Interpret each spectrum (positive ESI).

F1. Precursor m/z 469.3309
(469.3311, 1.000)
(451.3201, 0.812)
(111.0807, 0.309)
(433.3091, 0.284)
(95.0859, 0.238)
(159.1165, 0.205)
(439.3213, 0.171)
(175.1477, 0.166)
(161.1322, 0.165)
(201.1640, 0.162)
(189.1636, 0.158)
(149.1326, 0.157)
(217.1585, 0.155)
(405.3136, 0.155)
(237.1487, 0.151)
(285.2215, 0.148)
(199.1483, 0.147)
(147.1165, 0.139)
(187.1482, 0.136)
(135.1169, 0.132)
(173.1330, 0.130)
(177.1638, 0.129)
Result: Ion formula C30H45O4+; adduct and structure open. Elutes at 6.3 min.
Assigned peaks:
95.0859: C7H11+
111.0807: C7H11O+
135.1169: C10H15+
147.1165: C11H15+
149.1326: C11H17+
159.1165: C12H15+
161.1322: C12H17+
173.1330: C13H17+
175.1477: C13H19+
177.1638: C13H21+
187.1482: C14H19+
189.1636: C14H21+
199.1483: C15H19+
201.1640: C15H21+
217.1585: C15H21O+
237.1487: C14H21O3+
285.2215: C20H29O+ (C10H16O3 lost)
405.3136: C29H41O+ (CH2O2 + H2O lost)
433.3091: C30H41O2+ (2 H2O lost)
439.3213: C29H43O3+ (CH2O lost)
451.3201: C30H43O3+ (H2O lost)
469.3311: C30H45O4+ precursor

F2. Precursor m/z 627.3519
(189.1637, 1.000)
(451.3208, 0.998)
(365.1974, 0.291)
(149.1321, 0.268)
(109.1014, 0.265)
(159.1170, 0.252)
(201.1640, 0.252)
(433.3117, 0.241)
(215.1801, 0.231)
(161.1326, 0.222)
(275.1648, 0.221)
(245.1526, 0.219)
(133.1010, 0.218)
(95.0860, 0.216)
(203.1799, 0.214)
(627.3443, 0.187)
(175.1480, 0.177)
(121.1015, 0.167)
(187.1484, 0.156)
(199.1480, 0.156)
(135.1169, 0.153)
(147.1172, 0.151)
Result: Ion formula C36H51O9+; adduct and structure open. Elutes at 6.3 min.
Assigned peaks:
95.0860: C7H11+
109.1014: C8H13+
121.1015: C9H13+
133.1010: C10H13+
135.1169: C10H15+
147.1172: C11H15+
149.1321: C11H17+
159.1170: C12H15+
161.1326: C12H17+
175.1480: C13H19+
187.1484: C14H19+
189.1637: C14H21+
199.1480: C15H19+
201.1640: C15H21+
203.1799: C15H23+
215.1801: C16H23+
245.1526: C16H21O2+
275.1648: C17H23O3+
365.1974: C20H29O6+
433.3117: C30H41O2+ (C6H10O7 lost)
451.3208: C30H43O3+ (C6H8O6 lost)

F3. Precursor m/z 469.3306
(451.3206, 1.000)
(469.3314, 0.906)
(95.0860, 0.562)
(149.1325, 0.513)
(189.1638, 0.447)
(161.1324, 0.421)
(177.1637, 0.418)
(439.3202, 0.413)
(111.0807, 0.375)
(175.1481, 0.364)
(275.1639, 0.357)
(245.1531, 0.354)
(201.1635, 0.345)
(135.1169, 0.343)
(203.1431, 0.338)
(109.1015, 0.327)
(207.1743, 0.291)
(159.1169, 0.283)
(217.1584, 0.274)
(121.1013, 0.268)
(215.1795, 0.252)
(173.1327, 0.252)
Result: Ion formula C30H45O4+; adduct and structure open. Likely class: Prenol lipids. May be an in-source fragment. Elutes at 6.2 min.
Assigned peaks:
95.0860: C7H11+
109.1015: C8H13+
111.0807: C7H11O+
121.1013: C9H13+
135.1169: C10H15+
149.1325: C11H17+
159.1169: C12H15+
161.1324: C12H17+
173.1327: C13H17+
175.1481: C13H19+
177.1637: C13H21+
189.1638: C14H21+
201.1635: C15H21+
203.1431: C14H19O+
207.1743: C14H23O+
215.1795: C16H23+
217.1584: C15H21O+
245.1531: C16H21O2+
275.1639: C17H23O3+ (C13H22O lost)
439.3202: C29H43O3+ (CH2O lost)
451.3206: C30H43O3+ (H2O lost)
469.3314: C30H45O4+ precursor

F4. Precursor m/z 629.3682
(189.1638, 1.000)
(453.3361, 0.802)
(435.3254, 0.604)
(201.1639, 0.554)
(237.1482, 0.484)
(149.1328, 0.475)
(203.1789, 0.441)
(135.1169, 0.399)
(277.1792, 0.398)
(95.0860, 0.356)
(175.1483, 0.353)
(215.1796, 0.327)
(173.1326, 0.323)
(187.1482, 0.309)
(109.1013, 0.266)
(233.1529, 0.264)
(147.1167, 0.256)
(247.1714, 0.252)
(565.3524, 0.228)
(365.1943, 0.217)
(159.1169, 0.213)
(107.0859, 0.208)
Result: Ion formula C36H53O9+; adduct and structure open. Elutes at 6.5 min.
Assigned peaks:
95.0860: C7H11+
107.0859: C8H11+
109.1013: C8H13+
135.1169: C10H15+
147.1167: C11H15+
149.1328: C11H17+
159.1169: C12H15+
173.1326: C13H17+
175.1483: C13H19+
187.1482: C14H19+
189.1638: C14H21+
201.1639: C15H21+
203.1789: C15H23+
215.1796: C16H23+
233.1529: C15H21O2+
237.1482: C14H21O3+
277.1792: C17H25O3+
365.1943: C20H29O6+
435.3254: C30H43O2+ (C6H10O7 lost)
453.3361: C30H45O3+ (C6H8O6 lost)
565.3524: C35H49O6+ (CH2O2 + H2O lost)

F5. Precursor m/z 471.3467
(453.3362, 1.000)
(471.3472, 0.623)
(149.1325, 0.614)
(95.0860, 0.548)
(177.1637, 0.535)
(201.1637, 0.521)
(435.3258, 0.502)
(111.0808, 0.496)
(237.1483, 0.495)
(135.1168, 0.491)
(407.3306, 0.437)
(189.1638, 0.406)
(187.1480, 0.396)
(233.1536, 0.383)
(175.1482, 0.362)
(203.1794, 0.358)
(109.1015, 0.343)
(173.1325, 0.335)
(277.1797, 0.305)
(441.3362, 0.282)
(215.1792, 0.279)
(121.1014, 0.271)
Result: Ion formula C30H47O4+; adduct and structure open. Elutes at 6.5 min.
Assigned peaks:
95.0860: C7H11+
109.1015: C8H13+
111.0808: C7H11O+
121.1014: C9H13+
135.1168: C10H15+
149.1325: C11H17+
173.1325: C13H17+
175.1482: C13H19+
177.1637: C13H21+
187.1480: C14H19+
189.1638: C14H21+
201.1637: C15H21+
203.1794: C15H23+
215.1792: C16H23+
233.1536: C15H21O2+
237.1483: C14H21O3+
277.1797: C17H25O3+ (C13H22O lost)
407.3306: C29H43O+ (CH2O2 + H2O lost)
435.3258: C30H43O2+ (2 H2O lost)
441.3362: C29H45O3+ (CH2O lost)
453.3362: C30H45O3+ (H2O lost)
471.3472: C30H47O4+ precursor

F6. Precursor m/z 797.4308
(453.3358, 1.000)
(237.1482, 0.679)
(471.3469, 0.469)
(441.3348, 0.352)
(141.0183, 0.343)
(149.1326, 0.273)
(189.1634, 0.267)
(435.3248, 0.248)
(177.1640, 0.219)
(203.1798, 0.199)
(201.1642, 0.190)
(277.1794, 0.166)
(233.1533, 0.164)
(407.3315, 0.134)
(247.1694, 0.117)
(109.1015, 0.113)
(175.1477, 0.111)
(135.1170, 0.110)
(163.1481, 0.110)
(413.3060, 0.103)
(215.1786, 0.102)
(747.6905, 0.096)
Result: Ion C41H65O15+, likely [M+H]+ of C41H64O15; structure open. Elutes at 6.5 min.
Assigned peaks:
109.1015: C8H13+
135.1170: C10H15+
141.0183: C6H5O4+
149.1326: C11H17+
163.1481: C12H19+
175.1477: C13H19+
177.1640: C13H21+
189.1634: C14H21+
201.1642: C15H21+
203.1798: C15H23+
215.1786: C16H23+
233.1533: C15H21O2+
237.1482: C14H21O3+
247.1694: C16H23O2+
277.1794: C17H25O3+
407.3315: C29H43O+
413.3060: C27H41O3+
435.3248: C30H43O2+
441.3348: C29H45O3+
453.3358: C30H45O3+
471.3469: C30H47O4+

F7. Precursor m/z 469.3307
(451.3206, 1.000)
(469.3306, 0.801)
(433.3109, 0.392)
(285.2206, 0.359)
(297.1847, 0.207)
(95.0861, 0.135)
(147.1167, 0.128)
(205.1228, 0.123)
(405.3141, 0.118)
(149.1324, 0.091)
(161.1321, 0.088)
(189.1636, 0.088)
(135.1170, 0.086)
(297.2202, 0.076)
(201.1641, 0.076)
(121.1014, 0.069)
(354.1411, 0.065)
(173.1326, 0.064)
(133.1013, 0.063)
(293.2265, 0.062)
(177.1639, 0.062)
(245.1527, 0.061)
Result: Ion formula C30H45O4+; adduct and structure open. Elutes at 6.4 min.
Assigned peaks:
95.0861: C7H11+
121.1014: C9H13+
133.1013: C10H13+
135.1170: C10H15+
147.1167: C11H15+
149.1324: C11H17+
161.1321: C12H17+
173.1326: C13H17+
177.1639: C13H21+
189.1636: C14H21+
201.1641: C15H21+
205.1228: C13H17O2+
245.1527: C16H21O2+
285.2206: C20H29O+ (C10H16O3 lost)
293.2265: C22H29+ (C8H16O4 lost)
297.1847: C20H25O2+ (C10H20O2 lost)
297.2202: C21H29O+ (C9H16O3 lost)
405.3141: C29H41O+ (CH2O2 + H2O lost)
433.3109: C30H41O2+ (2 H2O lost)
451.3206: C30H43O3+ (H2O lost)
469.3306: C30H45O4+ precursor

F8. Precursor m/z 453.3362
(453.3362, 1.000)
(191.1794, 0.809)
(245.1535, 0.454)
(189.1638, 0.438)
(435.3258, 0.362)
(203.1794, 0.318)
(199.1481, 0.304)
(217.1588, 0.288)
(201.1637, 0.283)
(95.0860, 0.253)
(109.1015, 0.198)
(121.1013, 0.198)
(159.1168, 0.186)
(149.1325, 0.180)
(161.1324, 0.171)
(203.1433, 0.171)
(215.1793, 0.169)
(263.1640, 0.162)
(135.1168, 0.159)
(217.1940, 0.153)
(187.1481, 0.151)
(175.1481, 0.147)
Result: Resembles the [M+H-H2O]+ spectrum of Oleanolic acid (CC1(C)CCC2(C(=O)O)CCC3(C)C(=CCC4C5(C)CCC(O)C(C)(C)C5CCC43C)C2C1, m/z 439.3571); the precursor differs by +O -H2. Ion formula C30H45O3+. Treat the relationship as a lead only. Possibly an in-source product of F4. Elutes at 6.5 min.
Assigned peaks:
95.0860: C7H11+
109.1015: C8H13+
121.1013: C9H13+
135.1168: C10H15+
149.1325: C11H17+
159.1168: C12H15+
161.1324: C12H17+
175.1481: C13H19+
187.1481: C14H19+
189.1638: C14H21+
191.1794: C14H23+
201.1637: C15H21+
203.1433: C14H19O+
203.1794: C15H23+
215.1793: C16H23+
217.1588: C15H21O+
217.1940: C16H25+
245.1535: C16H21O2+
263.1640: C16H23O3+ (C14H22 lost)
453.3362: C30H45O3+ precursor

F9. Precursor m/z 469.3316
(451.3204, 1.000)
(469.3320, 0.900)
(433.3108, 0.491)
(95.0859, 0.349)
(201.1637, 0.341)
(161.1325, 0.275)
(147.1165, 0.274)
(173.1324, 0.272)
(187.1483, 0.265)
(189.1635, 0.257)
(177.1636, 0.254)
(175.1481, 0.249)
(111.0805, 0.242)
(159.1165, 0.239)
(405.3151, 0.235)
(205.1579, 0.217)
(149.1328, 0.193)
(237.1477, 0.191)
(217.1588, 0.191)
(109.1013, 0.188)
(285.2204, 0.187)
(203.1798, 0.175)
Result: Ion formula C30H45O4+; adduct and structure open. May be an in-source fragment. Elutes at 6.3 min.
Assigned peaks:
95.0859: C7H11+
109.1013: C8H13+
111.0805: C7H11O+
147.1165: C11H15+
149.1328: C11H17+
159.1165: C12H15+
161.1325: C12H17+
173.1324: C13H17+
175.1481: C13H19+
177.1636: C13H21+
187.1483: C14H19+
189.1635: C14H21+
201.1637: C15H21+
203.1798: C15H23+
205.1579: C14H21O+
217.1588: C15H21O+
237.1477: C14H21O3+
285.2204: C20H29O+ (C10H16O3 lost)
405.3151: C29H41O+ (CH2O2 + H2O lost)
433.3108: C30H41O2+ (2 H2O lost)
451.3204: C30H43O3+ (H2O lost)
469.3320: C30H45O4+ precursor

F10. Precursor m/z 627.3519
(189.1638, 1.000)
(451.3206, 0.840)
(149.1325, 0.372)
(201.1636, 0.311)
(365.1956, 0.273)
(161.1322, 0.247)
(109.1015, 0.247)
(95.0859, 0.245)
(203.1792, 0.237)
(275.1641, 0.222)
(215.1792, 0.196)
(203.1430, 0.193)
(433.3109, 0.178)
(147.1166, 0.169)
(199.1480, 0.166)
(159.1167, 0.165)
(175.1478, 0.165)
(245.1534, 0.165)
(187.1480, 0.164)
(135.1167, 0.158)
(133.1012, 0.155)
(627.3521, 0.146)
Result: Ion formula C36H51O9+; adduct and structure open. Elutes at 6.3 min.
Assigned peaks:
95.0859: C7H11+
109.1015: C8H13+
133.1012: C10H13+
135.1167: C10H15+
147.1166: C11H15+
149.1325: C11H17+
159.1167: C12H15+
161.1322: C12H17+
175.1478: C13H19+
187.1480: C14H19+
189.1638: C14H21+
199.1480: C15H19+
201.1636: C15H21+
203.1430: C14H19O+
203.1792: C15H23+
215.1792: C16H23+
245.1534: C16H21O2+
275.1641: C17H23O3+
365.1956: C20H29O6+
433.3109: C30H41O2+ (C6H10O7 lost)
451.3206: C30H43O3+ (C6H8O6 lost)
627.3521: C36H51O9+ precursor

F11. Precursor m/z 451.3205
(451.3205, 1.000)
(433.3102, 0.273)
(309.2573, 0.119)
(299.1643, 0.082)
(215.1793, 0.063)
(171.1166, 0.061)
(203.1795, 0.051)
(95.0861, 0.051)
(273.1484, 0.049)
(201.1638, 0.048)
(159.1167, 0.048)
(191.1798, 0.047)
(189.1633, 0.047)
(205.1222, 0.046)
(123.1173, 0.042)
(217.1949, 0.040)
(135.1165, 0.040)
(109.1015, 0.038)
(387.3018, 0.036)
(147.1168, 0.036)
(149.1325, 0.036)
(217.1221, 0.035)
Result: Ion formula C30H43O3+; adduct and structure open. Elutes at 6.4 min.
Assigned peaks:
95.0861: C7H11+
109.1015: C8H13+
123.1173: C9H15+
135.1165: C10H15+
147.1168: C11H15+
149.1325: C11H17+
159.1167: C12H15+
171.1166: C13H15+
189.1633: C14H21+
191.1798: C14H23+
201.1638: C15H21+
203.1795: C15H23+
205.1222: C13H17O2+
215.1793: C16H23+
217.1221: C14H17O2+
217.1949: C16H25+
273.1484: C17H21O3+ (C13H22 lost)
299.1643: C19H23O3+ (C11H20 lost)
309.2573: C23H33+ (C7H10O3 lost)
433.3102: C30H41O2+ (H2O lost)
451.3205: C30H43O3+ precursor

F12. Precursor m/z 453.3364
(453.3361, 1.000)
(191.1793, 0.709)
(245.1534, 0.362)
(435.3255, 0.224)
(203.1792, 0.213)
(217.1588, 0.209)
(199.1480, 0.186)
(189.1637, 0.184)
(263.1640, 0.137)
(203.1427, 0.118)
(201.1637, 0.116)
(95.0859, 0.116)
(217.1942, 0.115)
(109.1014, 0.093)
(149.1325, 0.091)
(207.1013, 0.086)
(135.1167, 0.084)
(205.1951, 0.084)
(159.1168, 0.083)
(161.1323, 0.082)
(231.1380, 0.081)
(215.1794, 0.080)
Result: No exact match. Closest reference: Ursolic acid, CC1CCC2(C(=O)O)CCC3(C)C(=CCC4C5(C)CCC(O)C(C)(C)C5CCC43C)C2C1C ([M+H-H2O]+ 439.3571), shifted by +13.9793 (+O -H2). Ion formula C30H45O3+. The scaffold is a hypothesis. Possibly an in-source product of F6. Elutes at 6.5 min.
Assigned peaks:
95.0859: C7H11+
109.1014: C8H13+
135.1167: C10H15+
149.1325: C11H17+
161.1323: C12H17+
189.1637: C14H21+
191.1793: C14H23+
201.1637: C15H21+
203.1427: C14H19O+
203.1792: C15H23+
205.1951: C15H25+
207.1013: C12H15O3+
215.1794: C16H23+
217.1588: C15H21O+
217.1942: C16H25+
245.1534: C16H21O2+
263.1640: C16H23O3+ (C14H22 lost)
435.3255: C30H43O2+ (H2O lost)
453.3361: C30H45O3+ precursor

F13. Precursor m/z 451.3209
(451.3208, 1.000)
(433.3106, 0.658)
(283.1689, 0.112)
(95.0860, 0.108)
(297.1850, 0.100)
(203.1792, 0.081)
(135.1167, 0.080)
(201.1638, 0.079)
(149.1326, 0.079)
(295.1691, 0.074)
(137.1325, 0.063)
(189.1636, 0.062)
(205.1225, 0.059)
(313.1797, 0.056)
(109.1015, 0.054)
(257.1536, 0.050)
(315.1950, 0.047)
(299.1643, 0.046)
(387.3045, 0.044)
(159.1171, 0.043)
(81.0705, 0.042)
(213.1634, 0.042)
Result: Ion formula C30H43O3+; adduct and structure open. May be an in-source fragment. Elutes at 6.3 min.
Assigned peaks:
81.0705: C6H9+
95.0860: C7H11+
109.1015: C8H13+
135.1167: C10H15+
137.1325: C10H17+
149.1326: C11H17+
159.1171: C12H15+
189.1636: C14H21+
201.1638: C15H21+
203.1792: C15H23+
205.1225: C13H17O2+
213.1634: C16H21+
257.1536: C17H21O2+ (C13H22O lost)
283.1689: C19H23O2+ (C11H20O lost)
295.1691: C20H23O2+ (C10H20O lost)
297.1850: C20H25O2+ (C10H18O lost)
299.1643: C19H23O3+ (C11H20 lost)
313.1797: C20H25O3+ (C10H18 lost)
315.1950: C20H27O3+ (C10H16 lost)
387.3045: C29H39+ (CH2O2 + H2O lost)
433.3106: C30H41O2+ (H2O lost)
451.3208: C30H43O3+ precursor

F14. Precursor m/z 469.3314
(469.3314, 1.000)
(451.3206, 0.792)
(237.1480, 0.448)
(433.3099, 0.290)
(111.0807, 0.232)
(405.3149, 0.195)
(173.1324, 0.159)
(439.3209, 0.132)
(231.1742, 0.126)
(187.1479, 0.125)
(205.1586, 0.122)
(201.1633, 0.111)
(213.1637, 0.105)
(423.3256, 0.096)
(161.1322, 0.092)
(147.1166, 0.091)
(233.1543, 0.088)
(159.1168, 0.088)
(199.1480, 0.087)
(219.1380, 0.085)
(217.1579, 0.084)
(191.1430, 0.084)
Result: Ion formula C30H45O4+; adduct and structure open. Elutes at 6.4 min.
Assigned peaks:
111.0807: C7H11O+
147.1166: C11H15+
159.1168: C12H15+
161.1322: C12H17+
173.1324: C13H17+
187.1479: C14H19+
191.1430: C13H19O+
199.1480: C15H19+
201.1633: C15H21+
205.1586: C14H21O+
213.1637: C16H21+
217.1579: C15H21O+
219.1380: C14H19O2+
231.1742: C16H23O+
233.1543: C15H21O2+
237.1480: C14H21O3+
405.3149: C29H41O+ (CH2O2 + H2O lost)
423.3256: C29H43O2+ (CH2O2 lost)
433.3099: C30H41O2+ (2 H2O lost)
439.3209: C29H43O3+ (CH2O lost)
451.3206: C30H43O3+ (H2O lost)
469.3314: C30H45O4+ precursor

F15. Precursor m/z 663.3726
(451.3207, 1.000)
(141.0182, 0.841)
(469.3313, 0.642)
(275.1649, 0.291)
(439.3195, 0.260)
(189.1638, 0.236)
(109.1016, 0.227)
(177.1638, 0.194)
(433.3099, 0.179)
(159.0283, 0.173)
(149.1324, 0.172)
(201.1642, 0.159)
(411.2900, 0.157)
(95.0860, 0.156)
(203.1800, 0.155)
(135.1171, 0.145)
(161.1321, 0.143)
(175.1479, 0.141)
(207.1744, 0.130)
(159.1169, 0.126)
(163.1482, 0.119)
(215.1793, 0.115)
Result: Ion C36H55O11+, likely [M+H]+ of C36H54O11; structure open. Elutes at 6.3 min.
Structure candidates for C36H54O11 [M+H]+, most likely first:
CC1(C(=O)O)CC(=O)C2(C)CCC3(C)C(=CCC4C5(C)CCC(OC6OC(C(=O)O)C(O)C(O)C6O)C(C)(CO)C5CCC43C)C2C1 (0.11)
not listed (0.89)
Assigned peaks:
95.0860: C7H11+
109.1016: C8H13+
135.1171: C10H15+
141.0182: C6H5O4+
149.1324: C11H17+
159.0283: C6H7O5+
159.1169: C12H15+
161.1321: C12H17+
163.1482: C12H19+
175.1479: C13H19+
177.1638: C13H21+
189.1638: C14H21+
201.1642: C15H21+
203.1800: C15H23+
207.1744: C14H23O+
215.1793: C16H23+
275.1649: C17H23O3+
411.2900: C27H39O3+
433.3099: C30H41O2+
439.3195: C29H43O3+
451.3207: C30H43O3+
469.3313: C30H45O4+ (C6H10O7 lost)

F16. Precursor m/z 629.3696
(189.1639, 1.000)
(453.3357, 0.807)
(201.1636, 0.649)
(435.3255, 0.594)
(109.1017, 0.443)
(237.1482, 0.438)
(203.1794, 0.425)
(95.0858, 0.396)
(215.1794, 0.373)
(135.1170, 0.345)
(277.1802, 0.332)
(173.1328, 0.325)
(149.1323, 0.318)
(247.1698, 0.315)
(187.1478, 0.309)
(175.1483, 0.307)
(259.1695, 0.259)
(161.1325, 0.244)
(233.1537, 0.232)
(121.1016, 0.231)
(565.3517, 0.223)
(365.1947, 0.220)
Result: Ion formula C36H53O9+; adduct and structure open. Elutes at 6.3 min.
Assigned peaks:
95.0858: C7H11+
109.1017: C8H13+
121.1016: C9H13+
135.1170: C10H15+
149.1323: C11H17+
161.1325: C12H17+
173.1328: C13H17+
175.1483: C13H19+
187.1478: C14H19+
189.1639: C14H21+
201.1636: C15H21+
203.1794: C15H23+
215.1794: C16H23+
233.1537: C15H21O2+
237.1482: C14H21O3+
247.1698: C16H23O2+
259.1695: C17H23O2+
277.1802: C17H25O3+
365.1947: C20H29O6+
435.3255: C30H43O2+ (C6H10O7 lost)
453.3357: C30H45O3+ (C6H8O6 lost)
565.3517: C35H49O6+ (CH2O2 + H2O lost)

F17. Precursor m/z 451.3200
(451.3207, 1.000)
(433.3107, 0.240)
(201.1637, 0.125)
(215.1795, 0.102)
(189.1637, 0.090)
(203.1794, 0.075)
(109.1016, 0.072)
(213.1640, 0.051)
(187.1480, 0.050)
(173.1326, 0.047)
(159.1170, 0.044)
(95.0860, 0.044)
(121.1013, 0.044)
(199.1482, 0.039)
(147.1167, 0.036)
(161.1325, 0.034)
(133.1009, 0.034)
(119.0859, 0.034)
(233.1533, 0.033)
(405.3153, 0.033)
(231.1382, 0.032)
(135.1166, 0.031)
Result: Level 3: related to the [M+H-H2O]+ ion of Maslinic acid, CC1(C)CCC2(C(=O)O)CCC3(C)C(=CCC4C5(C)CC(O)C(O)C(C)(C)C5CCC43C)C2C1, with -H4 (-4.0313 Da). That gives C30H43O3+. Treat the relationship as a lead only. Possibly an in-source product of F15. Elutes at 6.3 min.
Assigned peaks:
95.0860: C7H11+
109.1016: C8H13+
119.0859: C9H11+
121.1013: C9H13+
133.1009: C10H13+
135.1166: C10H15+
147.1167: C11H15+
159.1170: C12H15+
161.1325: C12H17+
173.1326: C13H17+
187.1480: C14H19+
189.1637: C14H21+
199.1482: C15H19+
201.1637: C15H21+
203.1794: C15H23+
213.1640: C16H21+
215.1795: C16H23+
405.3153: C29H41O+ (CH2O2 lost)
433.3107: C30H41O2+ (H2O lost)
451.3207: C30H43O3+ precursor

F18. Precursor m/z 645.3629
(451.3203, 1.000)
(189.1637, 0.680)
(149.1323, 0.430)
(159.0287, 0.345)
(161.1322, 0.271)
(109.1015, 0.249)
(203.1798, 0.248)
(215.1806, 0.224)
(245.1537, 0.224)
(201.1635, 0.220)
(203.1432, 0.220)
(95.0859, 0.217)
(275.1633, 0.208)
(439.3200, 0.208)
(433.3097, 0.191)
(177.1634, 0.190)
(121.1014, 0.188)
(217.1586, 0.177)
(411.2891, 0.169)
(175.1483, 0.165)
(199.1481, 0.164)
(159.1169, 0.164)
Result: Ion formula C36H53O10+; adduct and structure open. Elutes at 6.2 min.
Assigned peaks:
95.0859: C7H11+
109.1015: C8H13+
121.1014: C9H13+
149.1323: C11H17+
159.0287: C6H7O5+
159.1169: C12H15+
161.1322: C12H17+
175.1483: C13H19+
177.1634: C13H21+
189.1637: C14H21+
199.1481: C15H19+
201.1635: C15H21+
203.1432: C14H19O+
203.1798: C15H23+
215.1806: C16H23+
217.1586: C15H21O+
245.1537: C16H21O2+
275.1633: C17H23O3+
411.2891: C27H39O3+
433.3097: C30H41O2+
439.3200: C29H43O3+
451.3203: C30H43O3+ (C6H10O7 lost)

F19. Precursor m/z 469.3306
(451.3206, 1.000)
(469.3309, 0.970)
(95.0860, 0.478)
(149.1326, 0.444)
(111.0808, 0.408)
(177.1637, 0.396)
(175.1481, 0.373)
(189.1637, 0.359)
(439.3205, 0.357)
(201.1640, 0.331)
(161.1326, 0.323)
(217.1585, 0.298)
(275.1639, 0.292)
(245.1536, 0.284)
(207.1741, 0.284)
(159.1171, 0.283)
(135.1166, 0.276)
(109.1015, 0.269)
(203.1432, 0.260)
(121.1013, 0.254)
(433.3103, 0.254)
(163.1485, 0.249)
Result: Ion formula C30H45O4+; adduct and structure open. Elutes at 6.3 min.
Assigned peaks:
95.0860: C7H11+
109.1015: C8H13+
111.0808: C7H11O+
121.1013: C9H13+
135.1166: C10H15+
149.1326: C11H17+
159.1171: C12H15+
161.1326: C12H17+
163.1485: C12H19+
175.1481: C13H19+
177.1637: C13H21+
189.1637: C14H21+
201.1640: C15H21+
203.1432: C14H19O+
207.1741: C14H23O+
217.1585: C15H21O+
245.1536: C16H21O2+
275.1639: C17H23O3+ (C13H22O lost)
433.3103: C30H41O2+ (2 H2O lost)
439.3205: C29H43O3+ (CH2O lost)
451.3206: C30H43O3+ (H2O lost)
469.3309: C30H45O4+ precursor

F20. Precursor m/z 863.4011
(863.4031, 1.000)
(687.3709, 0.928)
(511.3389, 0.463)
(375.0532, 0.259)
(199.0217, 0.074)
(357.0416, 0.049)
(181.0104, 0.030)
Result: Ion C42H64NaO17+, likely [M+Na]+ of C42H64O17; structure open. Elutes at 6.4 min.
Assigned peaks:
199.0217: C6H8NaO6+
375.0532: C12H16NaO12+
687.3709: C36H56NaO11+ (C6H8O6 lost)
863.4031: C42H64NaO17+ precursor

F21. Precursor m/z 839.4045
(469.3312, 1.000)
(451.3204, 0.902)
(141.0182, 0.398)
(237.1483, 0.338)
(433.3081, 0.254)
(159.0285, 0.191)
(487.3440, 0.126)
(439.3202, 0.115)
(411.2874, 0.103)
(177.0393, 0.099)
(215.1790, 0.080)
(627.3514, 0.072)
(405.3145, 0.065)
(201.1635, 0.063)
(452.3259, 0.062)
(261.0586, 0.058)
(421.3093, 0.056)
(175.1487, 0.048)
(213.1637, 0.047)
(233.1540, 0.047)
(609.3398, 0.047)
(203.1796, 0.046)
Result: Ion C42H63O17+, likely [M+H]+ of C42H62O17; structure open. Likely class: Prenol lipids. Elutes at 6.3 min.
Structure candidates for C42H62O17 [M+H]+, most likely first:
CC1(C(=O)O)CC(=O)C2(C)CCC3(C)C(=CCC4C5(C)CCC(OC6OC(C(=O)O)C(O)C(O)C6OC6OC(C(=O)O)C(O)C(O)C6O)C(C)(CO)C5CCC43C)C2C1 (0.33)
not listed (0.67)
Assigned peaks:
141.0182: C6H5O4+
159.0285: C6H7O5+
175.1487: C13H19+
177.0393: C6H9O6+
201.1635: C15H21+
203.1796: C15H23+
213.1637: C16H21+
215.1790: C16H23+
233.1540: C15H21O2+
237.1483: C14H21O3+
405.3145: C29H41O+
411.2874: C27H39O3+
421.3093: C29H41O2+
433.3081: C30H41O2+
439.3202: C29H43O3+
451.3204: C30H43O3+
469.3312: C30H45O4+
487.3440: C30H47O5+
609.3398: C36H49O8+
627.3514: C36H51O9+

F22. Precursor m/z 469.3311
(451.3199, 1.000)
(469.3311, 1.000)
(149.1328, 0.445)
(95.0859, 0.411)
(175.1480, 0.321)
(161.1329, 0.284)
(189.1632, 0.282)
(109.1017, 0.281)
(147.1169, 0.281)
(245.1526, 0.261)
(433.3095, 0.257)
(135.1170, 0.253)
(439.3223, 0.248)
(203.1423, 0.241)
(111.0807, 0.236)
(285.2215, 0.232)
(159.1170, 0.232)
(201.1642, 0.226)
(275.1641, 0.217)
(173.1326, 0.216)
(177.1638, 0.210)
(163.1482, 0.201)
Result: Ion formula C30H45O4+; adduct and structure open. May be an in-source fragment. Elutes at 6.3 min.
Assigned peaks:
95.0859: C7H11+
109.1017: C8H13+
111.0807: C7H11O+
135.1170: C10H15+
147.1169: C11H15+
149.1328: C11H17+
159.1170: C12H15+
161.1329: C12H17+
163.1482: C12H19+
173.1326: C13H17+
175.1480: C13H19+
177.1638: C13H21+
189.1632: C14H21+
201.1642: C15H21+
203.1423: C14H19O+
245.1526: C16H21O2+
275.1641: C17H23O3+ (C13H22O lost)
285.2215: C20H29O+ (C10H16O3 lost)
433.3095: C30H41O2+ (2 H2O lost)
439.3223: C29H43O3+ (CH2O lost)
451.3199: C30H43O3+ (H2O lost)
469.3311: C30H45O4+ precursor

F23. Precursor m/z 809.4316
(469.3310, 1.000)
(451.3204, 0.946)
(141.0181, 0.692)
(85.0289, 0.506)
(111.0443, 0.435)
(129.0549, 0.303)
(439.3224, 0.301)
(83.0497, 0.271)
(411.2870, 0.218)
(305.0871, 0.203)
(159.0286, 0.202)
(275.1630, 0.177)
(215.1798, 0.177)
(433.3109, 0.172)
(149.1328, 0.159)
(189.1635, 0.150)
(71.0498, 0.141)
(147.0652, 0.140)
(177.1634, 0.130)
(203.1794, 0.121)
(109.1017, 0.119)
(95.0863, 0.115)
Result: Ion C42H65O15+, likely [M+H]+ of C42H64O15; structure open. Elutes at 6.2 min.
Assigned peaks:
71.0498: C4H7O+
83.0497: C5H7O+
85.0289: C4H5O2+
95.0863: C7H11+
109.1017: C8H13+
111.0443: C6H7O2+
129.0549: C6H9O3+
141.0181: C6H5O4+
147.0652: C6H11O4+
149.1328: C11H17+
159.0286: C6H7O5+
177.1634: C13H21+
189.1635: C14H21+
203.1794: C15H23+
215.1798: C16H23+
275.1630: C17H23O3+
305.0871: C12H17O9+
411.2870: C27H39O3+
433.3109: C30H41O2+
439.3224: C29H43O3+
451.3204: C30H43O3+
469.3310: C30H45O4+

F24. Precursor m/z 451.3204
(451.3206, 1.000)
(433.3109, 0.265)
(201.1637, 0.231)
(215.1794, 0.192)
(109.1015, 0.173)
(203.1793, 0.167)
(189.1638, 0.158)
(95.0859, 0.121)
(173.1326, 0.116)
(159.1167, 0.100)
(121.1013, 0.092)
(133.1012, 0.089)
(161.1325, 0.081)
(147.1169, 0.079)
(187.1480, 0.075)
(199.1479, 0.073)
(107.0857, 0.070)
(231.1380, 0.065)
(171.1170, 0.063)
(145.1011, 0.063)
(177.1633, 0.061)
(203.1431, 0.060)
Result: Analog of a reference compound (CC(=CCCC(C)C1CCC2(C)C3=CCC4C(C)(C)C(=O)CCC4(C)C3CCC12C)C(=O)O); mass difference -4.0313, -H4. That gives C30H42O3 ([M+H]+). Treat the relationship as a lead only. Co-elutes with F18, which gives this ion as a fragment: possibly formed in the source. Elutes at 6.2 min.
Assigned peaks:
95.0859: C7H11+
107.0857: C8H11+
109.1015: C8H13+
121.1013: C9H13+
133.1012: C10H13+
145.1011: C11H13+
147.1169: C11H15+
159.1167: C12H15+
161.1325: C12H17+
171.1170: C13H15+
173.1326: C13H17+
187.1480: C14H19+
189.1638: C14H21+
199.1479: C15H19+
201.1637: C15H21+
203.1431: C14H19O+
203.1793: C15H23+
215.1794: C16H23+
231.1380: C15H19O2+
433.3109: C30H41O2+ (H2O lost)
451.3206: C30H43O3+ precursor

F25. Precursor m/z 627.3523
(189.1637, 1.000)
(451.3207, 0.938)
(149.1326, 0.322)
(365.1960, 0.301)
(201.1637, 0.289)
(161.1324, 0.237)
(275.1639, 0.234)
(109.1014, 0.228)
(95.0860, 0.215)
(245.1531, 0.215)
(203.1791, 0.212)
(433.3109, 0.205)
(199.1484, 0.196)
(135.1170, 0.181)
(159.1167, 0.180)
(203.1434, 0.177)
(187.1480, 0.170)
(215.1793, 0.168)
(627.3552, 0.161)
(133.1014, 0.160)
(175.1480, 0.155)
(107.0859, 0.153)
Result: Ion formula C36H51O9+; adduct and structure open. Elutes at 6.2 min.
Assigned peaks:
95.0860: C7H11+
107.0859: C8H11+
109.1014: C8H13+
133.1014: C10H13+
135.1170: C10H15+
149.1326: C11H17+
159.1167: C12H15+
161.1324: C12H17+
175.1480: C13H19+
187.1480: C14H19+
189.1637: C14H21+
199.1484: C15H19+
201.1637: C15H21+
203.1434: C14H19O+
203.1791: C15H23+
215.1793: C16H23+
245.1531: C16H21O2+
275.1639: C17H23O3+
365.1960: C20H29O6+
433.3109: C30H41O2+ (C6H10O7 lost)
451.3207: C30H43O3+ (C6H8O6 lost)
627.3552: C36H51O9+ precursor

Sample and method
Organism: Glycyrrhiza lepidota
Acquired on: Orbitrap Fusion
Study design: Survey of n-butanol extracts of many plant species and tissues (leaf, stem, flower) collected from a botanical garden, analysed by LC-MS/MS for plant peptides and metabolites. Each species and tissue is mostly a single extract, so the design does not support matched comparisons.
Setting: botanical garden, adult live plants
Study: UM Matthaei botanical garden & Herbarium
